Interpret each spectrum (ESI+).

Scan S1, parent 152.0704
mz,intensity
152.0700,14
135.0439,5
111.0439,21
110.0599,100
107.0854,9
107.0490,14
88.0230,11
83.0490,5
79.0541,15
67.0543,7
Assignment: Ion formula C8H10NO2+; adduct and structure open. Eluted at 2.0 min.

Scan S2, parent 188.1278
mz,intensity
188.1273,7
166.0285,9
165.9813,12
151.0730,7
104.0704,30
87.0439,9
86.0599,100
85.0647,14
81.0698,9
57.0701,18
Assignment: Likely formula C9H17NO3 ([M+H]+, ion C9H18NO3+). Eluted at 2.0 min.

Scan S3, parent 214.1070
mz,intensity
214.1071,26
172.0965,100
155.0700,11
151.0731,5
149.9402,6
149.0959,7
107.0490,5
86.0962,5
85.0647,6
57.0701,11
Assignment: Ion formula C10H16NO4+; adduct and structure open. Eluted at 2.1 min.

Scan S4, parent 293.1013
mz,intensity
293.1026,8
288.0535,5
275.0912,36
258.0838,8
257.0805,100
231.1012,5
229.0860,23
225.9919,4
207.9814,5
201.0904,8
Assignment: Tentative: Altenuene (C15H16O6, [M+H]+), c1c(OC)cc(O)c2c1C1=CC(O)C(O)CC1(C)OC2=O, or a close isomer. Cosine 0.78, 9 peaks. Eluted at 2.2 min.

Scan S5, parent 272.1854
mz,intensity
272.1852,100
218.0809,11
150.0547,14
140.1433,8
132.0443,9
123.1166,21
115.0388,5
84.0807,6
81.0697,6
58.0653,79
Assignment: Likely formula C14H25NO4 ([M+H]+, ion C14H26NO4+). Eluted at 2.2 min.
Chance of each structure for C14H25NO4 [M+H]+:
CC1(C)CC(OC(=O)CCCC(=O)O)CC(C)(C)N1 19%
COC(=O)CCC(=O)OC1CC(C)(C)NC(C)(C)C1 19%
CC(CC(=O)OC1CC(C)(C)NC(C)(C)C1)C(=O)O 4%
none of these 58%

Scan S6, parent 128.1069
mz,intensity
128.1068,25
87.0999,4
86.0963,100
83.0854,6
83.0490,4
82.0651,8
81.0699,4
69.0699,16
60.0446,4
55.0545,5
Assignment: Ion formula C7H14NO+; adduct and structure open. Eluted at 2.2 min.
Chance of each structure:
3-Amino-5-methylhexanoic acid, CC(C)CC(N)CC(=O)O as [M+H-H2O]+ 24%
4-butylazetidin-2-one, CCCCC1CC(=O)N1 as [M+H]+ 5%
3-Amino-4-methylhexanoic acid, CCC(C)C(N)CC(=O)O as [M+H-H2O]+ 4%
4-(2-methylpropyl)azetidin-2-one, CC(C)CC1CC(=O)N1 as [M+H]+ 3%
none of these 64%

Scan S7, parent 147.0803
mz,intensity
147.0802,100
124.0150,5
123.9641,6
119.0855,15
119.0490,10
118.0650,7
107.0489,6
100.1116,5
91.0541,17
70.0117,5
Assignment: Ion formula C10H11O+; adduct and structure open. Possibly formed in the source. Eluted at 2.3 min.

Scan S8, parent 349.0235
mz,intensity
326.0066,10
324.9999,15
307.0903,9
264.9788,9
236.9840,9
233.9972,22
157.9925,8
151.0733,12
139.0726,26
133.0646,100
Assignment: Unknown. Eluted at 2.3 min.

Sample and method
Source: Alternaria
MS platform: Q Exactive
Method: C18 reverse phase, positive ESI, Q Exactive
Extract: ethyl acetate
Time: 3 weeks
Material: fungal culture extract
Project: Chemical and Genetic Fungal Diversity
